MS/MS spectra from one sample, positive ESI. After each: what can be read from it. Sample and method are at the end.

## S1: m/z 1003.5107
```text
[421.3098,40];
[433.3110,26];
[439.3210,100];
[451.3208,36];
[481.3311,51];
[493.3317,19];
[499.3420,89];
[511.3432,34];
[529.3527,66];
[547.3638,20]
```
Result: C49H79O21+; most likely C49H78O21 as [M+H]+. No structure assigned. Confidence 0.95. RT = 5.1 min.
Peaks: 511.3432: C32H47O5+; 499.3420: C31H47O5+; 493.3317: C32H45O4+; 481.3311: C31H45O4+; 451.3208: C30H43O3+; 439.3210: C29H43O3+; 433.3110: C30H41O2+; 421.3098: C29H41O2+

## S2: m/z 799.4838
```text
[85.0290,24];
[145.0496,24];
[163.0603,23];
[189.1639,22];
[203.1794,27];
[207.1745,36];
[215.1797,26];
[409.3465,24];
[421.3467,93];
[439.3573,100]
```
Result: C42H71O14+; most likely C42H70O14 as [M+H]+. No structure assigned. Confidence 0.92. RT = 4.8 min.
Peaks: 439.3573: C30H47O2+; 421.3467: C30H45O+; 409.3465: C29H45O+; 215.1797: C16H23+; 207.1745: C14H23O+; 203.1794: C15H23+; 163.0603: C6H11O5+; 145.0496: C6H9O4+; 85.0290: C4H5O2+

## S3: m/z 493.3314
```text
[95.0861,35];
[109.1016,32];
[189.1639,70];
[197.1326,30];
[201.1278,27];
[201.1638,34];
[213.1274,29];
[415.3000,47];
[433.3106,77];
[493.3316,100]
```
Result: Ion formula probably C32H45O4+. Confidence 0.81. Co-elutes with S1, which gives this ion as a fragment: possibly formed in the source. RT = 5.1 min.
Peaks: 493.3316: C32H45O4+ (precursor); 433.3106: C30H41O2+ (C2H4O2 lost); 415.3000: C30H39O+ (C2H6O3 lost); 213.1274: C15H17O+; 201.1278: C14H17O+; 197.1326: C15H17+; 109.1016: C8H13+; 95.0861: C7H11+

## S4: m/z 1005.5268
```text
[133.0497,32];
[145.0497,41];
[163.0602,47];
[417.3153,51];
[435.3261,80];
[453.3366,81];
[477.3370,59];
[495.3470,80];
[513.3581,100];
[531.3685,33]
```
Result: C49H81O21+; most likely C49H80O21 as [M+H]+. No structure assigned. Confidence 0.99. RT = 5.1 min.
Peaks: 513.3581: C32H49O5+; 495.3470: C32H47O4+; 477.3370: C32H45O3+; 453.3366: C30H45O3+; 435.3261: C30H43O2+; 417.3153: C30H41O+; 163.0602: C6H11O5+; 145.0497: C6H9O4+; 133.0497: C5H9O4+

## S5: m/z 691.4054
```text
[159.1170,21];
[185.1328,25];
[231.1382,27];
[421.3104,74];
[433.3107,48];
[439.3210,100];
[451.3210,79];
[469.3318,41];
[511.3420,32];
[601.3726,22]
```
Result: Ion formula C38H59O11+; adduct and structure open. Confidence 1.00. RT = 5.3 min.
Peaks: 601.3726: C35H53O8+ (C3H6O3 lost); 511.3420: C32H47O5+; 469.3318: C30H45O4+; 451.3210: C30H43O3+; 439.3210: C29H43O3+; 433.3107: C30H41O2+; 421.3104: C29H41O2+; 231.1382: C15H19O2+; 185.1328: C14H17+

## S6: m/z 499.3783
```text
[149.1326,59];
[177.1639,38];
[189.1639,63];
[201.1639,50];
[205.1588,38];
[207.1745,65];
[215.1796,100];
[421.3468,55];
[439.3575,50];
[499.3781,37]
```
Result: Ion formula C32H51O4+; adduct and structure open. Likely class: Prenol lipids. Confidence 1.00. RT = 5.1 min.
Peaks: 499.3781: C32H51O4+ (precursor); 439.3575: C30H47O2+ (C2H4O2 lost); 421.3468: C30H45O+ (C2H6O3 lost); 215.1796: C16H23+; 207.1745: C14H23O+; 177.1639: C13H21+

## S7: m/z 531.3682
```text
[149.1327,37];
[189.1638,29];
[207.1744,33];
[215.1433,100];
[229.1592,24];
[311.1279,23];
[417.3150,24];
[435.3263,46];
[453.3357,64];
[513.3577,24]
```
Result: Ion formula C32H51O6+; adduct and structure open. Confidence 1.00. RT = 4.8 min.
Peaks: 513.3577: C32H49O5+ (H2O lost); 453.3357: C30H45O3+ (C2H6O3 lost); 435.3263: C30H43O2+ (C2H8O4 lost); 417.3150: C30H41O+; 229.1592: C16H21O+; 215.1433: C15H19O+; 207.1744: C14H23O+

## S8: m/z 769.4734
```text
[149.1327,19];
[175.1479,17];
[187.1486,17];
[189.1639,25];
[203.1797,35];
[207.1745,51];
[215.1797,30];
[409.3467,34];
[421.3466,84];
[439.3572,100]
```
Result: C41H69O13+; most likely C41H68O13 as [M+H]+. No structure assigned. Likely class: Prenol lipids. Confidence 0.86. RT = 4.8 min.
Peaks: 439.3572: C30H47O2+; 421.3466: C30H45O+; 409.3467: C29H45O+; 215.1797: C16H23+; 207.1745: C14H23O+; 203.1797: C15H23+; 175.1479: C13H19+

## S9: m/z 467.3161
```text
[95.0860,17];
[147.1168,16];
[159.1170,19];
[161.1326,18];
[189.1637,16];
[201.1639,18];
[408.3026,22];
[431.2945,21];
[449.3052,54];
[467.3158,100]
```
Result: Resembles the [M+H-H2O]+ spectrum of Asiatic Acid (CC1CCC2(C(=O)O)CCC3(C)C(=CCC4C5(C)CC(O)C(O)C(C)(CO)C5CCC43C)C2C1C, m/z 471.3469); the precursor differs by -H4. That gives C30H43O4+. The scaffold is a hypothesis. RT = 5.2 min.
Peaks: 467.3158: C30H43O4+ (precursor); 449.3052: C30H41O3+ (H2O lost); 431.2945: C30H39O2+ (2 H2O lost); 95.0860: C7H11+

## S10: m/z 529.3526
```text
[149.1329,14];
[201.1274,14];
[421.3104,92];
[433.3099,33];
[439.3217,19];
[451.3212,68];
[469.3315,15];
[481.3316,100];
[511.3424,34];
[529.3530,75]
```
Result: Ion formula C32H49O6+; adduct and structure open. Confidence 1.00. RT = 5.1 min.
Peaks: 529.3530: C32H49O6+ (precursor); 511.3424: C32H47O5+ (H2O lost); 481.3316: C31H45O4+ (CH4O2 lost); 469.3315: C30H45O4+ (C2H4O2 lost); 451.3212: C30H43O3+ (C2H6O3 lost); 439.3217: C29H43O3+ (C3H6O3 lost); 433.3099: C30H41O2+ (C2H8O4 lost); 421.3104: C29H41O2+; 201.1274: C14H17O+

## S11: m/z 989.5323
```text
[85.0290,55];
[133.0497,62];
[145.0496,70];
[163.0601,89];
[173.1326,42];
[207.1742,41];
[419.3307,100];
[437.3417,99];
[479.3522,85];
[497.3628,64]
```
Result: Ion formula C49H81O20+; adduct and structure open. Likely class: Prenol lipids. Confidence 1.00. RT = 5.3 min.
Peaks: 497.3628: C32H49O4+; 479.3522: C32H47O3+; 437.3417: C30H45O2+; 419.3307: C30H43O+; 207.1742: C14H23O+; 163.0601: C6H11O5+; 145.0496: C6H9O4+; 133.0497: C5H9O4+; 85.0290: C4H5O2+

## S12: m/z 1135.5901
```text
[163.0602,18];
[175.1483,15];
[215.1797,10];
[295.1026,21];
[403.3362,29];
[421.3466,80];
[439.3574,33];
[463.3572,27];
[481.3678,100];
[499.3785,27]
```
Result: C55H91O24+; most likely C55H90O24 as [M+H]+. No structure assigned. Likely class: Prenol lipids. Confidence 0.96. RT = 5.1 min.
Peaks: 499.3785: C32H51O4+; 481.3678: C32H49O3+; 463.3572: C32H47O2+; 439.3574: C30H47O2+; 421.3466: C30H45O+; 403.3362: C30H43+; 295.1026: C11H19O9+; 215.1797: C16H23+; 175.1483: C13H19+; 163.0602: C6H11O5+

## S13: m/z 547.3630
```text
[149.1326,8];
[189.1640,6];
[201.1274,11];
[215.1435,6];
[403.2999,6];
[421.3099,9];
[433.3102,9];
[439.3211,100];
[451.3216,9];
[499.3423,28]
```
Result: C32H51O7+; most likely C32H50O7 as [M+H]+. No structure assigned. Likely class: Prenol lipids. Confidence 0.90. RT = 5.1 min.
Peaks: 499.3423: C31H47O5+ (CH4O2 lost); 451.3216: C30H43O3+ (C2H8O4 lost); 439.3211: C29H43O3+; 433.3102: C30H41O2+; 421.3099: C29H41O2+; 403.2999: C29H39O+; 215.1435: C15H19O+; 201.1274: C14H17O+

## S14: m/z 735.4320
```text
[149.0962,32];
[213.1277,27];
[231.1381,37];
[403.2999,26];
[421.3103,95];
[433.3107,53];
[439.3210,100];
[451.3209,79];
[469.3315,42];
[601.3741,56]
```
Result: Ion formula C40H63O12+; adduct and structure open. Confidence 0.96. RT = 5.2 min.
Peaks: 601.3741: C35H53O8+; 469.3315: C30H45O4+; 451.3209: C30H43O3+; 439.3210: C29H43O3+; 433.3107: C30H41O2+; 421.3103: C29H41O2+; 403.2999: C29H39O+; 231.1381: C15H19O2+; 213.1277: C15H17O+; 149.0962: C10H13O+

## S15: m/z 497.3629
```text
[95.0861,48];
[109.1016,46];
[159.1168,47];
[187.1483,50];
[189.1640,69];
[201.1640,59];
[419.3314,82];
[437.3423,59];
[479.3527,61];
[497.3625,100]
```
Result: Ion formula C32H49O4+; adduct and structure open. Likely class: Prenol lipids. Confidence 1.00. May be an in-source fragment of S11. RT = 5.3 min.
Peaks: 497.3625: C32H49O4+ (precursor); 479.3527: C32H47O3+ (H2O lost); 437.3423: C30H45O2+ (C2H4O2 lost); 419.3314: C30H43O+ (C2H6O3 lost); 109.1016: C8H13+; 95.0861: C7H11+

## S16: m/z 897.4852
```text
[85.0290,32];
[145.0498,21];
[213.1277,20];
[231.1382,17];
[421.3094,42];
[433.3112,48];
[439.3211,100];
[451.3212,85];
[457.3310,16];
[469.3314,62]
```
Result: Ion formula C46H73O17+; adduct and structure open. Confidence 0.97. RT = 5.2 min.
Peaks: 469.3314: C30H45O4+; 457.3310: C29H45O4+; 451.3212: C30H43O3+; 439.3211: C29H43O3+; 433.3112: C30H41O2+; 421.3094: C29H41O2+; 231.1382: C15H19O2+; 213.1277: C15H17O+; 145.0498: C6H9O4+; 85.0290: C4H5O2+

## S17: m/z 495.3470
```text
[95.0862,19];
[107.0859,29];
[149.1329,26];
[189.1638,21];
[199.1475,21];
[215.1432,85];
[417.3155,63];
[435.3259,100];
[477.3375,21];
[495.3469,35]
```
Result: Ion formula C32H47O4+; adduct and structure open. Confidence 1.00. RT = 4.8 min.
Peaks: 495.3469: C32H47O4+ (precursor); 477.3375: C32H45O3+ (H2O lost); 435.3259: C30H43O2+ (C2H4O2 lost); 417.3155: C30H41O+ (C2H6O3 lost); 215.1432: C15H19O+; 199.1475: C15H19+; 107.0859: C8H11+; 95.0862: C7H11+

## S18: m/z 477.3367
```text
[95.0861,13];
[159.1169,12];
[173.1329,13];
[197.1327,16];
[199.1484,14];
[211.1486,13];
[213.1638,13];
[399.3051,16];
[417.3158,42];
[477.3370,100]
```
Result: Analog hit: Alisol B 23-acetate | CC(=O)OC(CC(C)C1=C2CC(O)C3C4(C)CCC(=O)C(C)(C)C4CCC3(C)C2(C)CC1)C1OC1(C)C | [M+H-2H2O]+ | delta -2.0157 | -H2. Ion formula C32H45O3+. The link is tentative. RT = 5.1 min.
Peaks: 477.3370: C32H45O3+ (precursor); 417.3158: C30H41O+ (C2H4O2 lost); 399.3051: C30H39+ (C2H6O3 lost); 213.1638: C16H21+; 211.1486: C16H19+; 199.1484: C15H19+; 197.1327: C15H17+; 95.0861: C7H11+

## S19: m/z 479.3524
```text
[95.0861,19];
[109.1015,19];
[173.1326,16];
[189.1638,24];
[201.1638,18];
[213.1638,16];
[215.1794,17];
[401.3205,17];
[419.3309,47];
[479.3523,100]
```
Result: Ion formula C32H47O3+; adduct and structure open. Likely class: Prenol lipids. Confidence 1.00. May be an in-source fragment of S15. RT = 5.3 min.
Peaks: 479.3523: C32H47O3+ (precursor); 419.3309: C30H43O+ (C2H4O2 lost); 401.3205: C30H41+ (C2H6O3 lost); 215.1794: C16H23+; 213.1638: C16H21+; 109.1015: C8H13+; 95.0861: C7H11+

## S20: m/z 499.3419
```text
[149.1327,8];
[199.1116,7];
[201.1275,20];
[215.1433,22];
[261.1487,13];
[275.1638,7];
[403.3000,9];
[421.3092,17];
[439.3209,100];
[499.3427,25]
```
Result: Ion formula C31H47O5+; adduct and structure open. Confidence 1.00. RT = 5.1 min.
Peaks: 499.3427: C31H47O5+ (precursor); 439.3209: C29H43O3+ (C2H4O2 lost); 421.3092: C29H41O2+ (C2H6O3 lost); 403.3000: C29H39O+ (C2H8O4 lost); 275.1638: C17H23O3+; 261.1487: C16H21O3+; 215.1433: C15H19O+; 201.1275: C14H17O+; 199.1116: C14H15O+

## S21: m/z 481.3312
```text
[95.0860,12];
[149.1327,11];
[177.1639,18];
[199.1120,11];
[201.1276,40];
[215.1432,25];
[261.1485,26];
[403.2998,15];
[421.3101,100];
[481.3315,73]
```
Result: Ion formula C31H45O4+; adduct and structure open. Confidence 1.00. RT = 5.1 min.
Peaks: 481.3315: C31H45O4+ (precursor); 421.3101: C29H41O2+ (C2H4O2 lost); 403.2998: C29H39O+ (C2H6O3 lost); 261.1485: C16H21O3+; 215.1432: C15H19O+; 201.1276: C14H17O+; 199.1120: C14H15O+; 177.1639: C13H21+; 95.0860: C7H11+

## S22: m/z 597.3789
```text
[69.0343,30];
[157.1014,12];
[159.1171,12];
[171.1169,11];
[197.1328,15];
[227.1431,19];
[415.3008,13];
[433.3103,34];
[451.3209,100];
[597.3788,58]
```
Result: Ion formula C36H53O7+; adduct and structure open. Confidence 1.00. RT = 5.2 min.
Peaks: 597.3788: C36H53O7+ (precursor); 451.3209: C30H43O3+; 433.3103: C30H41O2+; 415.3008: C30H39O+; 227.1431: C16H19O+; 197.1328: C15H17+; 171.1169: C13H15+; 157.1014: C12H13+; 69.0343: C4H5O+

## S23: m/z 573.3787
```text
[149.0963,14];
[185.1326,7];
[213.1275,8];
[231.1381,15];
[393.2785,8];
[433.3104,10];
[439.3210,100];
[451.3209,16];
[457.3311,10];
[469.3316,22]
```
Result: Ion formula C34H53O7+; adduct and structure open. Confidence 1.00. RT = 5.2 min.
Peaks: 469.3316: C30H45O4+; 457.3311: C29H45O4+; 451.3209: C30H43O3+; 439.3210: C29H43O3+; 393.2785: C27H37O2+; 231.1381: C15H19O2+; 213.1275: C15H17O+; 185.1326: C14H17+; 149.0963: C10H13O+

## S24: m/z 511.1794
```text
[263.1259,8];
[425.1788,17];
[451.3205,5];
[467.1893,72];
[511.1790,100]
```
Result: C22H32NaO12+; most likely C22H32O12 as [M+Na]+. No structure assigned. Confidence 0.94. RT = 5.1 min.
Peaks: 511.1790: C22H32NaO12+ (precursor); 467.1893: C21H32NaO10+ (CO2 lost); 425.1788: C19H30NaO9+ (C3H2O3 lost); 263.1259: C13H20NaO4+

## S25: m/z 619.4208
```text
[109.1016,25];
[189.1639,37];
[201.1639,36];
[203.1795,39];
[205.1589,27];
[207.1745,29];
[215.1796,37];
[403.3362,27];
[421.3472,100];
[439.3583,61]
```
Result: Ion formula C36H59O8+; adduct and structure open. Confidence 0.99. RT = 4.8 min.
Peaks: 439.3583: C30H47O2+; 421.3472: C30H45O+; 215.1796: C16H23+; 207.1745: C14H23O+; 203.1795: C15H23+; 109.1016: C8H13+

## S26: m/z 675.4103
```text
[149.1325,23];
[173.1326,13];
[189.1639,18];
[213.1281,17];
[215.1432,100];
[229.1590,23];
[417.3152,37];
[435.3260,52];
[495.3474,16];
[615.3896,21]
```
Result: Ion formula C38H59O10+; adduct and structure open. Confidence 1.00. RT = 4.8 min.
Peaks: 615.3896: C36H55O8+ (C2H4O2 lost); 495.3474: C32H47O4+; 435.3260: C30H43O2+; 417.3152: C30H41O+; 229.1590: C16H21O+; 215.1432: C15H19O+; 213.1281: C15H17O+

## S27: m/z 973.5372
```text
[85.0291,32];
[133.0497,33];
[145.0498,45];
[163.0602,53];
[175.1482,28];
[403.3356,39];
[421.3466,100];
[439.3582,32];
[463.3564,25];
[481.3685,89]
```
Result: C49H81O19+; most likely C49H80O19 as [M+H]+. No structure assigned. Confidence 0.99. RT = 5.1 min.
Peaks: 481.3685: C32H49O3+; 463.3564: C32H47O2+; 439.3582: C30H47O2+; 421.3466: C30H45O+; 403.3356: C30H43+; 175.1482: C13H19+; 163.0602: C6H11O5+; 145.0498: C6H9O4+; 133.0497: C5H9O4+; 85.0291: C4H5O2+

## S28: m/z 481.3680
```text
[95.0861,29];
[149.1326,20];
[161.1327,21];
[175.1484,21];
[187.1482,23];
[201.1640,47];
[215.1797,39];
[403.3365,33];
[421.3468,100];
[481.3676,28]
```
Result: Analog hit: 4,5,9,9,13,20,20-heptamethyl-24-oxahexacyclo[17.3.2.0<1,18>.0<4,17>.0<5,14>.0< 8,13>]tetracos-10-yl acetate | CC(=O)OC1CCC2(C)C(CCC3(C)C2CCC2C4C5OCC4(CCC5(C)C)CCC23C)C1(C)C | [M+H-H2O]+ | delta +13.9793 | +O -H2. That gives C32H49O3+. Probably CH2 oxidized to a carbonyl; the site is not known. The link is tentative. May be an in-source fragment of S27. RT = 5.1 min.
Peaks: 481.3676: C32H49O3+ (precursor); 421.3468: C30H45O+ (C2H4O2 lost); 215.1797: C16H23+; 175.1484: C13H19+; 95.0861: C7H11+

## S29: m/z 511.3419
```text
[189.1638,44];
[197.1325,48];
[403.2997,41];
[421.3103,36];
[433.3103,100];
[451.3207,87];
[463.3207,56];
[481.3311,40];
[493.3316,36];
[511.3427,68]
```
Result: Ion formula C32H47O5+; adduct and structure open. Confidence 1.00. RT = 5.1 min.
Peaks: 511.3427: C32H47O5+ (precursor); 493.3316: C32H45O4+ (H2O lost); 481.3311: C31H45O4+ (CH2O lost); 463.3207: C31H43O3+ (CH4O2 lost); 451.3207: C30H43O3+ (C2H4O2 lost); 433.3103: C30H41O2+ (C2H6O3 lost); 421.3103: C29H41O2+ (C3H6O3 lost); 403.2997: C29H39O+; 197.1325: C15H17+

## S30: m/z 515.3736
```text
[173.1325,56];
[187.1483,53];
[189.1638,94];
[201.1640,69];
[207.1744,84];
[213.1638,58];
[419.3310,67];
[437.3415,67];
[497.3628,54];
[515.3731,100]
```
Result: Ion formula C32H51O5+; adduct and structure open. Likely class: Prenol lipids. Confidence 1.00. RT = 5.3 min.
Peaks: 515.3731: C32H51O5+ (precursor); 497.3628: C32H49O4+ (H2O lost); 437.3415: C30H45O2+ (C2H6O3 lost); 419.3310: C30H43O+ (C2H8O4 lost); 213.1638: C16H21+; 207.1744: C14H23O+

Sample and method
Organism: Jeffersonia diphylla
Instrument: Orbitrap Fusion
Material: leaf
Setting: botanical garden, adult live plants
Data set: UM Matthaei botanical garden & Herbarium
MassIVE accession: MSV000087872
